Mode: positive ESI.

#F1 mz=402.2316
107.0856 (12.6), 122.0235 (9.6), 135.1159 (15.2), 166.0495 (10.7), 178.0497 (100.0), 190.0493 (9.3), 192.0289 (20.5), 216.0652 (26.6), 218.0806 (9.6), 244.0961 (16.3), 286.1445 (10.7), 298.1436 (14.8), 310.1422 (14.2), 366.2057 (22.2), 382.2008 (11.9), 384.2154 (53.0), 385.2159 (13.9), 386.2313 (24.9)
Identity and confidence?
Ion C23H32NO5+, likely [M+H]+ of C23H31NO5; structure open. It comes off at 5.4 min.

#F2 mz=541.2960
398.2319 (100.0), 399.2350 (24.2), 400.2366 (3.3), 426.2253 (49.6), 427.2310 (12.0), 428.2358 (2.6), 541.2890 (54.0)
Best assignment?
Ion C30H41N2O7+, likely [M+H]+ of C30H40N2O7; structure open. It comes off at 5.6 min.
Possible structures for C30H40N2O7 [M+H]+ (probability): CC1CCC2C(C)(C)C(O)CCC2(C)C12Cc1c(O)cc3c(c1O2)CN(CC(=O)N1CCCC1C(=O)O)C3=O (in silico), p=0.10 | CC(C)=CCCC(C)=CCCC1(C)Oc2c(c(O)cc3c2CN(CC(=O)N2CCCC2C(=O)O)C3=O)CC1O (in silico), p=0.04 | not listed, p=0.86

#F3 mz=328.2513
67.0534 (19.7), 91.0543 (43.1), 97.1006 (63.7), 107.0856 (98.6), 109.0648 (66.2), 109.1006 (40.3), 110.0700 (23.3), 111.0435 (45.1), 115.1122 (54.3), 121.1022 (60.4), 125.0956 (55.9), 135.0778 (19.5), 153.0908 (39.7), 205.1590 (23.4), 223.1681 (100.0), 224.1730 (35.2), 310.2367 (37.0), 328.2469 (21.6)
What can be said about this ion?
The ion is C18H34NO4+. It comes off at 5.6 min.

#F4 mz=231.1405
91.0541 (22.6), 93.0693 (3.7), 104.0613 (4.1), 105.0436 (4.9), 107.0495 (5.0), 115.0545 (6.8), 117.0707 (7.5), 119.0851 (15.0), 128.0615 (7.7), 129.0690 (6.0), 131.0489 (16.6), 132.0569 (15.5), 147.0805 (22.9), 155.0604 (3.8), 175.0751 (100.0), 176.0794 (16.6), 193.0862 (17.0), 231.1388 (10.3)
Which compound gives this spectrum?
The ion is C15H19O2+. It comes off at 5.6 min.

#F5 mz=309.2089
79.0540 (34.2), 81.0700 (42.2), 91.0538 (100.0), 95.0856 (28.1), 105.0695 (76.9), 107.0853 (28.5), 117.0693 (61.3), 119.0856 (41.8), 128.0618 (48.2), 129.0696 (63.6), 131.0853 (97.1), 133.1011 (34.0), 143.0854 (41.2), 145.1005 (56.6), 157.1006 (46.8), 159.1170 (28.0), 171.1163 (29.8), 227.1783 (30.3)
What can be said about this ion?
Best ion formula, uncertain: C18H29O4+. It comes off at 5.8 min.

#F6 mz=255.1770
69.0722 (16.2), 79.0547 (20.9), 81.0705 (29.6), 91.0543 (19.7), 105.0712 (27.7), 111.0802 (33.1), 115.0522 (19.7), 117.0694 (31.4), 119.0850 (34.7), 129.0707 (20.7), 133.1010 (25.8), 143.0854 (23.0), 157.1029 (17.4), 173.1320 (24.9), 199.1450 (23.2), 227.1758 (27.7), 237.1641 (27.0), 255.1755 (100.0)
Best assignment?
The ion is C18H23O+. It comes off at 5.9 min.

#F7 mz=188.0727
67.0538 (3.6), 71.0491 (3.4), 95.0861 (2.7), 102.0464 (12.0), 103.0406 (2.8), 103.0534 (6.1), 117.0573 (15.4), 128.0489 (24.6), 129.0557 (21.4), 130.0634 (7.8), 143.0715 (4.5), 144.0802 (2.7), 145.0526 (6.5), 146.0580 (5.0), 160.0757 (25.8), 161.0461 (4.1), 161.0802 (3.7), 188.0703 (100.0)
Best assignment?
The ion is C11H10NO2+. Likely class: Quinolines and derivatives. It comes off at 5.0 min.

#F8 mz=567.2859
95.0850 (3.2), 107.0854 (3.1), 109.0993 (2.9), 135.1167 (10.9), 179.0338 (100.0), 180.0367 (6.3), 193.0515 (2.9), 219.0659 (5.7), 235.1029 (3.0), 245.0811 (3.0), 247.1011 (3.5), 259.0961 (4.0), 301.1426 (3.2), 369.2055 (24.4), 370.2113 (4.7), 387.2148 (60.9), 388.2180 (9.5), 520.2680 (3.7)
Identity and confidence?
Ion C29H43O11+, likely [M+H]+ of C29H42O11; structure open. It comes off at 5.6 min.

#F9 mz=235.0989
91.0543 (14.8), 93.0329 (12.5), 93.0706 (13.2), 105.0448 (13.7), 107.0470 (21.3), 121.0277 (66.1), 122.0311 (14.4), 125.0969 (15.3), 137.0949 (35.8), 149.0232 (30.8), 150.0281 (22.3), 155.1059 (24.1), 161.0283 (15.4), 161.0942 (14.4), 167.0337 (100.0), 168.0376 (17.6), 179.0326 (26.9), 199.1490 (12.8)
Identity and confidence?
The ion is C13H15O4+. It comes off at 4.9 min.

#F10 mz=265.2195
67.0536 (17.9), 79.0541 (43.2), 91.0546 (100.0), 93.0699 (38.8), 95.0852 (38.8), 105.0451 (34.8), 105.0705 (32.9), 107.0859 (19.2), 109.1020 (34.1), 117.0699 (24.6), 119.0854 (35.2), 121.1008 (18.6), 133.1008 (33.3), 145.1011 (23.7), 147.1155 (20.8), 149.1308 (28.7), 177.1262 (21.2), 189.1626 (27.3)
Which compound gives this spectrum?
Fragments: 93.0699 C7H9+, 91.0546 C7H7+, 79.0541 C6H7+. The ion is C17H29O2+. It comes off at 6.1 min.

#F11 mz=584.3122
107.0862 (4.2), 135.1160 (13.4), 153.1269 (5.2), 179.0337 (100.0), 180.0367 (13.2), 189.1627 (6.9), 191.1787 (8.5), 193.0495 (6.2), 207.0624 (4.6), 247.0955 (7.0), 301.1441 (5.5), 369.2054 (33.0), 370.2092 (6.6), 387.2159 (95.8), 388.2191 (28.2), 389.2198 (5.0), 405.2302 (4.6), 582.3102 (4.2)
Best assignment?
The ion is C29H46NO11+. This ion alone may not settle the call. It comes off at 5.6 min.

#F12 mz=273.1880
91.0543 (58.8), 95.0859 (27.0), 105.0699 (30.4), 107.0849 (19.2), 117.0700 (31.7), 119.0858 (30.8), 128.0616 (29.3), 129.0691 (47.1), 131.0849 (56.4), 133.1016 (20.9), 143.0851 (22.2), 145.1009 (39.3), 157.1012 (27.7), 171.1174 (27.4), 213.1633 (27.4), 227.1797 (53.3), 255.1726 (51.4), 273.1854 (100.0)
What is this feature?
The ion is C18H25O2+. It comes off at 5.9 min.

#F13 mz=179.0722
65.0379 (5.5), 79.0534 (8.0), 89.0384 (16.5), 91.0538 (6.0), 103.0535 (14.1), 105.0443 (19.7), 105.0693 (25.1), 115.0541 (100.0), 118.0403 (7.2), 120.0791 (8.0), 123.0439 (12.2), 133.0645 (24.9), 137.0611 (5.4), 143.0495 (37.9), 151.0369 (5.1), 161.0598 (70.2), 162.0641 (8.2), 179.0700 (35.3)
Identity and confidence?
Assigned ions: 161.0598 C10H9O2+, 143.0495 C10H7O+, 115.0541 C9H7+, 105.0693 C8H9+. The ion is C10H11O3+. It comes off at 4.8 min.

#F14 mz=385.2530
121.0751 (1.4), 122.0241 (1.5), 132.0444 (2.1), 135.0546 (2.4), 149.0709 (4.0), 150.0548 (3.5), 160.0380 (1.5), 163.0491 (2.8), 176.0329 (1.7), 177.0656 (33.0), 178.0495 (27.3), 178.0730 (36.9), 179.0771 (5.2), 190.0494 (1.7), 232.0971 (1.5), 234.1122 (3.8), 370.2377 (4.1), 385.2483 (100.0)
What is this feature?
Ion C23H33N2O3+, likely [M+H]+ of C23H32N2O3; structure open. Likely class: Isoindoles and derivatives. It comes off at 4.9 min.
Possible structures for C23H32N2O3 [M+H]+ (probability): CC1CCC2C(C)(C)C(O)CCC2(C)C12Cc1c(O)cc3c(c1O2)CNC3=N, p=0.20 | CC1CCC2C(C)(C)C(O)CCC2(C)C12Cc1c(O)cc3c(c1O2)C(N)=NC3, p=0.18 | not listed, p=0.62

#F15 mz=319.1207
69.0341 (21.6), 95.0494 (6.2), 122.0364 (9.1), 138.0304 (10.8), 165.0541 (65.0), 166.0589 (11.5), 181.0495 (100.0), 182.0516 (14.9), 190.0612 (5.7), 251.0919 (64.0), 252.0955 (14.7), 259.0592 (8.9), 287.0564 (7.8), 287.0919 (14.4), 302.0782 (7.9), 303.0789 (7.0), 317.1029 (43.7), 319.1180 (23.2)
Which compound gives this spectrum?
C17H18O6, [M+H]+: Dechlorogriseofulvin or an isomer (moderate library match). COC1=CC(=O)CC(C)C12Oc1cc(OC)cc(OC)c1C2=O. It comes off at 5.3 min.

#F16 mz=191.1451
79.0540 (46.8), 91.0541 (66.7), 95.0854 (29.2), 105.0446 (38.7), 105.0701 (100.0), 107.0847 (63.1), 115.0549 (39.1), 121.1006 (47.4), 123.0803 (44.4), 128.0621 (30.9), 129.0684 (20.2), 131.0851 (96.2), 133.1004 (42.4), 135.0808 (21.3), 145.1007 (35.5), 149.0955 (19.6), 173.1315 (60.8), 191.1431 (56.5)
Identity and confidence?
Main product ions: 131.0851 C10H11+, 105.0701 C8H9+, 91.0541 C7H7+. The ion is C13H19O+. It comes off at 5.3 min.

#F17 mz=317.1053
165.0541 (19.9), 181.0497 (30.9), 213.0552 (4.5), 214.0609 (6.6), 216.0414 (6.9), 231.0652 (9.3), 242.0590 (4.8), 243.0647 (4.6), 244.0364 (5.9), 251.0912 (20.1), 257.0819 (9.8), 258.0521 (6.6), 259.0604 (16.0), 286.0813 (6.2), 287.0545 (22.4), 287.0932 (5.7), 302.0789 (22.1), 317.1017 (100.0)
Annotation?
Ion C17H17O6+, likely [M+H]+ of C17H16O6; structure open. It comes off at 5.3 min.
Possible structures for C17H16O6 [M+H]+ (probability): Dechlorodehydrogriseofulvin, COC1=CC(=O)C=C(C)C12Oc1cc(OC)cc(OC)c1C2=O, p=0.12 | not listed, p=0.88

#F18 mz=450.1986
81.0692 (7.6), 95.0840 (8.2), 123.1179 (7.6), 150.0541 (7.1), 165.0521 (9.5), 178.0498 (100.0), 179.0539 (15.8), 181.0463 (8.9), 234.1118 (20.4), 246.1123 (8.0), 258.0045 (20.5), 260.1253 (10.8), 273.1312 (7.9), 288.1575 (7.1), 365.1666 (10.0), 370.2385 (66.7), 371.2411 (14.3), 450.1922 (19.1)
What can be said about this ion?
Ion C23H32NO6S+, likely [M+H]+ of C23H31NO6S; structure open. It comes off at 4.9 min.

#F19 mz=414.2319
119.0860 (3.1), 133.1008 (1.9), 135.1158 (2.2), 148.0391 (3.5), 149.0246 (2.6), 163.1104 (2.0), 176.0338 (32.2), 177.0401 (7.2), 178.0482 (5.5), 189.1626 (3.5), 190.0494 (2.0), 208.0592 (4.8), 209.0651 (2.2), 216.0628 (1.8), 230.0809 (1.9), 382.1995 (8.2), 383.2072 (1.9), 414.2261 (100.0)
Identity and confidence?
Ion C24H32NO5+, likely [M+H]+ of C24H31NO5; structure open. Likely class: Isoindoles and derivatives. It comes off at 6.1 min.

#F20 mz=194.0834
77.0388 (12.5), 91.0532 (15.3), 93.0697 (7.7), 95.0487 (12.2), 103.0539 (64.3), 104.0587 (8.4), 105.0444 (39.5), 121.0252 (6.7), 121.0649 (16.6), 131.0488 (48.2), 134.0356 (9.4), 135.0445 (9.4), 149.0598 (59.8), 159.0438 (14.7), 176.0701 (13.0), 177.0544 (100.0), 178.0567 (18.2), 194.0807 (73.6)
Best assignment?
The ion is C10H12NO3+. It comes off at 4.9 min.

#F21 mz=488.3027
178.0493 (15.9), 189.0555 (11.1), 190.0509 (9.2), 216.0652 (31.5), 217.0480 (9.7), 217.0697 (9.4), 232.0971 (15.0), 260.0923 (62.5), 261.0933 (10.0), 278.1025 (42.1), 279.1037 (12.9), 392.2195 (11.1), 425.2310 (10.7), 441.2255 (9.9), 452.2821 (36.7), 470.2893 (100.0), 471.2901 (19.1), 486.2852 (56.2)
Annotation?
Ion C28H42NO6+, likely [M+H]+ of C28H41NO6; structure open. It comes off at 5.0 min.

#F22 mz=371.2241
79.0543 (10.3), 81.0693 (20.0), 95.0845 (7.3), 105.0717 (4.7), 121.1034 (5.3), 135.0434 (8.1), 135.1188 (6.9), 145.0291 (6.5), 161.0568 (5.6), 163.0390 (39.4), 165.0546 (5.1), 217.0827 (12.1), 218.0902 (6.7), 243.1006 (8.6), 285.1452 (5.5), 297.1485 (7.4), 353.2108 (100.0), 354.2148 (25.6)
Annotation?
The ion is C23H31O4+. It comes off at 5.2 min.
Possible structures (probability): Daurichromenic acid, CC(C)=CCCC(C)=CCCC1(C)C=Cc2c(cc(C)c(C(=O)O)c2O)O1 as [M+H]+, p=0.10 | CC(C)=CCCC(C)=CCCC1(C)Oc2c(C=O)c(CO)cc(O)c2CC1O as [M+H-H2O]+, p=0.10 | not listed, p=0.80

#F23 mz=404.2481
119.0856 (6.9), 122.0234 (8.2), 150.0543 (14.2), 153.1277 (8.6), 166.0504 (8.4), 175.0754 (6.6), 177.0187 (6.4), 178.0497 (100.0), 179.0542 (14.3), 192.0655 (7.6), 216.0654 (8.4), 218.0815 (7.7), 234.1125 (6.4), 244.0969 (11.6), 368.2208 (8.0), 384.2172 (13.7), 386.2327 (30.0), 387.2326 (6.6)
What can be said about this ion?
Fragments: 386.2327 C23H32NO4+, 244.0969 C14H14NO3+, 178.0497 C9H8NO3+, 166.0504 C8H8NO3+, 153.1277 C10H17O+, 150.0543 C8H8NO2+. Ion C23H34NO5+, likely [M+H]+ of C23H33NO5; structure open. It comes off at 5.5 min.
Possible structures for C23H33NO5 [M+H]+ (probability): Chartarutine A, CC(=CCc1c(O)cc2c(c1O)CNC2=O)CCC=C(C)CCC(O)C(C)(C)O, p=0.17 | CC(=CCCC1(C)Oc2c(c(O)cc3c2CNC3=O)CC1O)CCCC(C)(C)O, p=0.07 | not listed, p=0.76

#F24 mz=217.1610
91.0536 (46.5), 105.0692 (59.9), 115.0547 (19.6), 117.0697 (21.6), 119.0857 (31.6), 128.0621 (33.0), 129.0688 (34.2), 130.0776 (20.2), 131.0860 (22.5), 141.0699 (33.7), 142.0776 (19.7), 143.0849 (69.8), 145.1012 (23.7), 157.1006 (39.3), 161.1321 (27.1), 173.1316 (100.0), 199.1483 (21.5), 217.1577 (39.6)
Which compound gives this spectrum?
The ion is C15H21O+. Likely class: Prenol lipids. It comes off at 5.3 min.

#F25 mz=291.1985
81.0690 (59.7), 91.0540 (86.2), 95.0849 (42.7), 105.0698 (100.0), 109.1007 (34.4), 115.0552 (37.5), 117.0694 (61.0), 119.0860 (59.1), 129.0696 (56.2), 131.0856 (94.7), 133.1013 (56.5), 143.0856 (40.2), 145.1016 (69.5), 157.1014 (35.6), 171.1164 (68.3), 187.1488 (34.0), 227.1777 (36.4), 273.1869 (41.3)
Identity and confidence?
The ion is C18H27O3+. It comes off at 5.9 min.

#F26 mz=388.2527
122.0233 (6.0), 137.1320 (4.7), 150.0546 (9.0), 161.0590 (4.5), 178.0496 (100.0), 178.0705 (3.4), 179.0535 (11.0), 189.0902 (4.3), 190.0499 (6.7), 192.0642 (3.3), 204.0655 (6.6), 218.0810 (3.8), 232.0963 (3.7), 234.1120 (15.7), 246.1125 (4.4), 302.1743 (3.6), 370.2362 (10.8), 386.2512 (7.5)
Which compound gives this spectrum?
Peaks explained: 370.2362 C23H32NO3+, 234.1120 C13H16NO3+, 178.0496 C9H8NO3+. Ion C23H34NO4+, likely [M+H]+ of C23H33NO4; structure open. Likely class: Prenol lipids. It comes off at 4.8 min.

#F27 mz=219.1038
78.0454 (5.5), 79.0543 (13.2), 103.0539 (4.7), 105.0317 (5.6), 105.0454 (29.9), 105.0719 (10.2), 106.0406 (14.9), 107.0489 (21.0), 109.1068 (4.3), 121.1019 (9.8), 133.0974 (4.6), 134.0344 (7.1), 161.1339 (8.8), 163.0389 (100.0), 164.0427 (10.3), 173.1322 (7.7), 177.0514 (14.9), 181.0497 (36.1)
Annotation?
The ion is C13H15O3+. It comes off at 6.0 min.

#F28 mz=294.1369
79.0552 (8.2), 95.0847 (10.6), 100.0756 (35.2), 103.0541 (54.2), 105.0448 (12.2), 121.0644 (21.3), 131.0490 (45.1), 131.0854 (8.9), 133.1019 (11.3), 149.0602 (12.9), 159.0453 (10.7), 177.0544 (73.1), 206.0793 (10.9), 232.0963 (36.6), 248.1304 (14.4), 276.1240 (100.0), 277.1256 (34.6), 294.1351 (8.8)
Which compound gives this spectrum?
Ion C15H20NO5+, likely [M+H]+ of C15H19NO5; structure open. It comes off at 5.4 min.

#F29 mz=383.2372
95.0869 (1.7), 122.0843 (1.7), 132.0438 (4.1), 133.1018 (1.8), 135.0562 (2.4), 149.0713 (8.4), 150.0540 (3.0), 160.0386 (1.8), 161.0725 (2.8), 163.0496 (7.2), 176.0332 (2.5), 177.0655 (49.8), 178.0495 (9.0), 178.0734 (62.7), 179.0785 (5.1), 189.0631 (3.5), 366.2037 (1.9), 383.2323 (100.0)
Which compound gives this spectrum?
Ion C23H31N2O3+, likely [M+H]+ of C23H30N2O3; structure open. Likely class: Isoindoles and derivatives. It comes off at 5.1 min.

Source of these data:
Source: Stachybotrys
Acquired on: Xevo G2 Q-Tof
Project: Stachybotrys at
Tags: spirolactans
